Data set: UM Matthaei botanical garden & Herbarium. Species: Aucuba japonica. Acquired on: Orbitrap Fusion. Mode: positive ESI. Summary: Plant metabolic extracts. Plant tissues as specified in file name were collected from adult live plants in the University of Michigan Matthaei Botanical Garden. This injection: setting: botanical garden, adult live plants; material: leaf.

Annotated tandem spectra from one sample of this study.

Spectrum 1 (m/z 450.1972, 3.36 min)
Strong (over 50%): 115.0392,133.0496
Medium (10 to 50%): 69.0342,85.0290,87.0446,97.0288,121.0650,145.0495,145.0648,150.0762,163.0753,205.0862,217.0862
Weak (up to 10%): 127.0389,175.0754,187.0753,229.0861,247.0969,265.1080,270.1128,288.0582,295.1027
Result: osmanthuside H, OCC1(O)COC(OCC2OC(OCCc3ccc(O)cc3)C(O)C(O)C2O)C1O or a close isomer (C19H28O11, [M+NH4]+). Class: Phenols.
Assigned peaks: 69.0342 C4H5O+; 85.0290 C4H5O2+; 87.0446 C4H7O2+; 97.0288 C5H5O2+; 115.0392 C5H7O3+; 121.0650 C8H9O+; 127.0389 C6H7O3+; 133.0496 C5H9O4+; 145.0495 C6H9O4+; 145.0648 C10H9O+; 150.0762 C5H12NO4+; 163.0753 C10H11O2+; 175.0754 C11H11O2+; 187.0753 C12H11O2+; 205.0862 C12H13O3+; 217.0862 C13H13O3+; 229.0861 C14H13O3+; 247.0969 C14H15O4+; 270.1128 C16H16NO3+; 295.1027 C11H19O9+

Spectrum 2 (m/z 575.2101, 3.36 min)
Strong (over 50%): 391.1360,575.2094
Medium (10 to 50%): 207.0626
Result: Ion C27H36NaO12+, likely [M+Na]+ of C27H36O12; structure open. Class: Carboxylic acids and derivatives.
Assigned peaks: 207.0626 C9H12NaO4+; 391.1360 C18H24NaO8+; 575.2094 C27H36NaO12+ (precursor)

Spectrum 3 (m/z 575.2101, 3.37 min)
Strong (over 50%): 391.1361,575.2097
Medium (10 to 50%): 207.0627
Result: Ion C27H36NaO12+, likely [M+Na]+ of C27H36O12; structure open. Class: Carboxylic acids and derivatives.
Assigned peaks: 207.0627 C9H12NaO4+; 391.1361 C18H24NaO8+; 575.2097 C27H36NaO12+ (precursor)

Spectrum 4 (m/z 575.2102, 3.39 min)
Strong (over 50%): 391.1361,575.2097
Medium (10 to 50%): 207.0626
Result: Ion C27H36NaO12+, likely [M+Na]+ of C27H36O12; structure open. Class: Carboxylic acids and derivatives.
Assigned peaks: 207.0626 C9H12NaO4+; 391.1361 C18H24NaO8+; 575.2097 C27H36NaO12+ (precursor)

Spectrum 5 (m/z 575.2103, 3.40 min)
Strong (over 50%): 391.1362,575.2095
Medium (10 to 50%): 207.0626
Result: Ion C27H36NaO12+, likely [M+Na]+ of C27H36O12; structure open. Class: Carboxylic acids and derivatives.
Assigned peaks: 207.0626 C9H12NaO4+; 391.1362 C18H24NaO8+; 575.2095 C27H36NaO12+ (precursor)

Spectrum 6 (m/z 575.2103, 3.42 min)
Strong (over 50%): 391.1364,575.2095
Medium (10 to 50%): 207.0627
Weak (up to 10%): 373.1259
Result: Ion C27H36NaO12+, likely [M+Na]+ of C27H36O12; structure open. Class: Carboxylic acids and derivatives.
Assigned peaks: 207.0627 C9H12NaO4+; 373.1259 C18H22NaO7+; 391.1364 C18H24NaO8+; 575.2095 C27H36NaO12+ (precursor)

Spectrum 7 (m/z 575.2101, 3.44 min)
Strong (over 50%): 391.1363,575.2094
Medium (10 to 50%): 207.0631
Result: Ion C27H36NaO12+, likely [M+Na]+ of C27H36O12; structure open. Class: Carboxylic acids and derivatives.
Assigned peaks: 207.0631 C9H12NaO4+; 391.1363 C18H24NaO8+; 575.2094 C27H36NaO12+ (precursor)

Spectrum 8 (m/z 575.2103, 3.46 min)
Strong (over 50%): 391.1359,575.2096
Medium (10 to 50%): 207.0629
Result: Ion C27H36NaO12+, likely [M+Na]+ of C27H36O12; structure open. Class: Carboxylic acids and derivatives.
Assigned peaks: 207.0629 C9H12NaO4+; 391.1359 C18H24NaO8+; 575.2096 C27H36NaO12+ (precursor)

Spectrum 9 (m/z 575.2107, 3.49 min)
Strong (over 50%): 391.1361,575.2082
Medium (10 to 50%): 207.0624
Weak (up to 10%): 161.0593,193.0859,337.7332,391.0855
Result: Ion C27H36NaO12+, likely [M+Na]+ of C27H36O12; structure open.
Assigned peaks: 161.0593 C10H9O2+; 193.0859 C11H13O3+; 207.0624 C9H12NaO4+; 391.0855 C13H20NaO12+; 391.1361 C18H24NaO8+; 575.2082 C27H36NaO12+ (precursor)

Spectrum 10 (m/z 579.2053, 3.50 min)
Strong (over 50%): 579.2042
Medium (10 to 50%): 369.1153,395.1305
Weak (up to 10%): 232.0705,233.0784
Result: Ion C26H36NaO13+, likely [M+Na]+ of C26H36O13; structure open.
Assigned peaks: 233.0784 C11H14NaO4+; 369.1153 C15H22NaO9+; 395.1305 C17H24NaO9+; 579.2042 C26H36NaO13+ (precursor)

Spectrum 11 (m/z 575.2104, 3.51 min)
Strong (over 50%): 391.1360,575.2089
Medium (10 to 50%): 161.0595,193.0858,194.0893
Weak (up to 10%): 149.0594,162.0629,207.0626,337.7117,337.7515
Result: Ion C27H36NaO12+, likely [M+Na]+ of C27H36O12; structure open.
Assigned peaks: 149.0594 C9H9O2+; 161.0595 C10H9O2+; 193.0858 C11H13O3+; 207.0626 C9H12NaO4+; 391.1360 C18H24NaO8+; 575.2089 C27H36NaO12+ (precursor)

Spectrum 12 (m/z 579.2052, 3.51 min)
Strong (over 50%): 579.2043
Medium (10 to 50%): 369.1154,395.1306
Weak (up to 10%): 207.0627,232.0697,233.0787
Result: Ion C26H36NaO13+, likely [M+Na]+ of C26H36O13; structure open.
Assigned peaks: 207.0627 C9H12NaO4+; 233.0787 C11H14NaO4+; 369.1154 C15H22NaO9+; 395.1306 C17H24NaO9+; 579.2043 C26H36NaO13+ (precursor)

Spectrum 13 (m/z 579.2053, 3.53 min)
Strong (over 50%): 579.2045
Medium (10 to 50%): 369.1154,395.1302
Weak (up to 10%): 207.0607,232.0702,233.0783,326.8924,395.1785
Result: Ion C26H36NaO13+, likely [M+Na]+ of C26H36O13; structure open.
Assigned peaks: 233.0783 C11H14NaO4+; 369.1154 C15H22NaO9+; 395.1302 C17H24NaO9+; 579.2045 C26H36NaO13+ (precursor)

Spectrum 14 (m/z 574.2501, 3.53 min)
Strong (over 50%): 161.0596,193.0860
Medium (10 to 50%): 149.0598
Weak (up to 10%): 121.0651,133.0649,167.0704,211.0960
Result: Ion C26H40NO13+, likely [M+NH4]+ of C26H36O13; structure open.
Assigned peaks: 121.0651 C8H9O+; 133.0649 C9H9O+; 149.0598 C9H9O2+; 161.0596 C10H9O2+; 167.0704 C9H11O3+; 193.0860 C11H13O3+; 211.0960 C11H15O4+

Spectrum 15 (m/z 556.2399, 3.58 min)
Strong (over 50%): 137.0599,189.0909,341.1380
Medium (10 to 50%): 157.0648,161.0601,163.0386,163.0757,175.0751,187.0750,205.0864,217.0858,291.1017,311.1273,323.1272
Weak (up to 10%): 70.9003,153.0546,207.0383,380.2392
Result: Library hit: COc1cc(C(O)C2COC(c3ccc(OC4OC(CO)C(O)C(O)C4O)c(OC)c3)C2CO)ccc1O; C26H34O12; [M+NH4]+. Regioisomers cannot be ruled out by MS2. Class: Lignan glycosides.
Assigned peaks: 137.0599 C8H9O2+; 153.0546 C8H9O3+; 157.0648 C11H9O+; 163.0757 C10H11O2+; 175.0751 C11H11O2+; 187.0750 C12H11O2+; 189.0909 C12H13O2+; 205.0864 C12H13O3+; 217.0858 C13H13O3+; 291.1017 C19H15O3+

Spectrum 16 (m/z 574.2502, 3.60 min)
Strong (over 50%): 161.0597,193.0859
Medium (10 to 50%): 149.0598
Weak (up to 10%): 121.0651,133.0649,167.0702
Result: Ion C26H40NO13+, likely [M+NH4]+ of C26H36O13; structure open.
Assigned peaks: 121.0651 C8H9O+; 133.0649 C9H9O+; 149.0598 C9H9O2+; 161.0597 C10H9O2+; 167.0702 C9H11O3+; 193.0859 C11H13O3+

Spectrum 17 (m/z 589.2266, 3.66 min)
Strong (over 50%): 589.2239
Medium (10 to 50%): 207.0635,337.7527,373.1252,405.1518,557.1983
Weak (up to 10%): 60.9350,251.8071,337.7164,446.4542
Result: Ion formula C28H38NaO12+; adduct and structure open.
Assigned peaks: 207.0635 C9H12NaO4+; 373.1252 C18H22NaO7+; 405.1518 C19H26NaO8+; 557.1983 C27H34NaO11+ (loss of CH4O); 589.2239 C28H38NaO12+ (precursor)

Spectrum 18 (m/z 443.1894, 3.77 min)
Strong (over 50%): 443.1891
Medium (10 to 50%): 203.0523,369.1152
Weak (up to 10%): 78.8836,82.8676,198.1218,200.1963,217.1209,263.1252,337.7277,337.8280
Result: Ion C19H32NaO10+, likely [M+Na]+ of C19H32O10; structure open.
Assigned peaks: 203.0523 C6H12NaO6+; 217.1209 C12H18NaO2+; 263.1252 C13H20NaO4+; 369.1152 C15H22NaO9+ (loss of C4H10O); 443.1891 C19H32NaO10+ (precursor)
Ranked candidates for C19H32O10 [M+Na]+: CCCCOC1CC2C(O)C=C(CO)C2C(OC2OC(CO)C(O)C(O)C2O)O1: 0.44; none of these: 0.56

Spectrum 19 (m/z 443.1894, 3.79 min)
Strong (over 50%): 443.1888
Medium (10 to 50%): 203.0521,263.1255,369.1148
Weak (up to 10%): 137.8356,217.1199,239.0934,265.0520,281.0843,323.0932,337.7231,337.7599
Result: Ion C19H32NaO10+, likely [M+Na]+ of C19H32O10; structure open.
Assigned peaks: 203.0521 C6H12NaO6+; 217.1199 C12H18NaO2+; 263.1255 C13H20NaO4+; 265.0520 C7H14NaO9+; 281.0843 C8H18NaO9+; 369.1148 C15H22NaO9+ (loss of C4H10O); 443.1888 C19H32NaO10+ (precursor)
Ranked candidates for C19H32O10 [M+Na]+: CCCCOC1CC2C(O)C=C(CO)C2C(OC2OC(CO)C(O)C(O)C2O)O1: 0.44; none of these: 0.56

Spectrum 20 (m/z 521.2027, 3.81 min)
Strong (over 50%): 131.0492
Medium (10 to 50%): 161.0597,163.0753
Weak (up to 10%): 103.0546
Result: Ion formula C26H33O11+; adduct and structure open.
Assigned peaks: 103.0546 C8H7+; 131.0492 C9H7O+; 161.0597 C10H9O2+; 163.0753 C10H11O2+

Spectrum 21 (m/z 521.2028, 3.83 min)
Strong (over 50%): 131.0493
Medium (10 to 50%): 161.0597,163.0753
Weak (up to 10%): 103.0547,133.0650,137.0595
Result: Ion formula C26H33O11+; adduct and structure open.
Assigned peaks: 103.0547 C8H7+; 131.0493 C9H7O+; 133.0650 C9H9O+; 137.0595 C8H9O2+; 161.0597 C10H9O2+; 163.0753 C10H11O2+

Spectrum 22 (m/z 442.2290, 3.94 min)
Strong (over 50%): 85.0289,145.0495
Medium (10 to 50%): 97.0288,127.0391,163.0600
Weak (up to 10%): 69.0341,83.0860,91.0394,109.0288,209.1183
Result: Ion C18H36NO11+, likely [M+NH4]+ of C18H32O11; structure open. Class: Fatty Acyls.
Assigned peaks: 69.0341 C4H5O+; 83.0860 C6H11+; 85.0289 C4H5O2+; 91.0394 C3H7O3+; 97.0288 C5H5O2+; 109.0288 C6H5O2+; 127.0391 C6H7O3+; 145.0495 C6H9O4+; 163.0600 C6H11O5+; 209.1183 C12H17O3+

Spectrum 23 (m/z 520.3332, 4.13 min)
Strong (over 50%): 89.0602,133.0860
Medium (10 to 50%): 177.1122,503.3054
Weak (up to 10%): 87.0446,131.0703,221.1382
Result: Level 2: undecaethylene glycol | C22H46O12 | [M+NH4]+ | C(CO)OCCOCCOCCOCCOCCOCCOCCOCCOCCOCCO. Class: Organooxygen compounds.
Assigned peaks: 87.0446 C4H7O2+; 89.0602 C4H9O2+ (piece *CCOCCO); 131.0703 C6H11O3+; 133.0860 C6H13O3+ (piece *CCOCCOCCO); 177.1122 C8H17O4+ (piece *CCOCCOCCOCCO); 221.1382 C10H21O5+ (piece *CCOCCOCCOCCOCCO); 503.3054 C22H47O12+ (loss of NH3)

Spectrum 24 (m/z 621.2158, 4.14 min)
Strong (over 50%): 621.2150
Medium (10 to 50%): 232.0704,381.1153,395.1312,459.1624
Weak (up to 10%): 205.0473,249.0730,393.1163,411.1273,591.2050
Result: Ion C28H38NaO14+, likely [M+Na]+ of C28H38O14; structure open. Class: Lignan glycosides.
Assigned peaks: 205.0473 C9H10NaO4+; 232.0704 C11H13NaO4+•; 249.0730 C11H14NaO5+; 381.1153 C16H22NaO9+; 393.1163 C17H22NaO9+; 395.1312 C17H24NaO9+; 459.1624 C22H28NaO9+; 591.2050 C27H36NaO13+ (loss of CH2O); 621.2150 C28H38NaO14+ (precursor)
Ranked candidates for C28H38O14 [M+Na]+: COc1cc(C=CCO)cc(OC)c1OC(CO)C(O)c1cc(OC)c(OC2OC(CO)C(O)C(O)C2O)c(OC)c1: 0.44; COc1cc(C(O)C(COC2OC(CO)C(O)C(O)C2O)Oc2c(OC)cc(CC=CO)cc2OC)cc(OC)c1O: 0.04; COc1cc(OC(CO)C(O)c2cc(OC)c(OC3OC(CO)C(O)C(O)C3O)c(OC)c2)c(OC)cc1C=CCO: 0.04; none of these: 0.48

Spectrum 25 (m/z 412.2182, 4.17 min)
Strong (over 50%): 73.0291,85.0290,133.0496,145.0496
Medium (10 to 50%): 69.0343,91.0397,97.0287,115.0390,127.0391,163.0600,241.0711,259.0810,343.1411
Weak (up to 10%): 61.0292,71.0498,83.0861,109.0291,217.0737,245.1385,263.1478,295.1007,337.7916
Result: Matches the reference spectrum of 3-Hexenylvicianoside. Formula C17H30O10, ion [M+NH4]+, structure C(=CCC)CCOC1OC(COC2OCC(O)C(O)C2O)C(O)C(O)C1O. Isomers are not excluded. Class: Fatty Acyls.
Assigned peaks: 61.0292 C2H5O2+; 69.0343 C4H5O+; 71.0498 C4H7O+; 73.0291 C3H5O2+; 83.0861 C6H11+; 85.0290 C4H5O2+; 91.0397 C3H7O3+; 97.0287 C5H5O2+; 109.0291 C6H5O2+; 115.0390 C5H7O3+; 127.0391 C6H7O3+; 133.0496 C5H9O4+; 145.0496 C6H9O4+; 163.0600 C6H11O5+; 245.1385 C12H21O5+
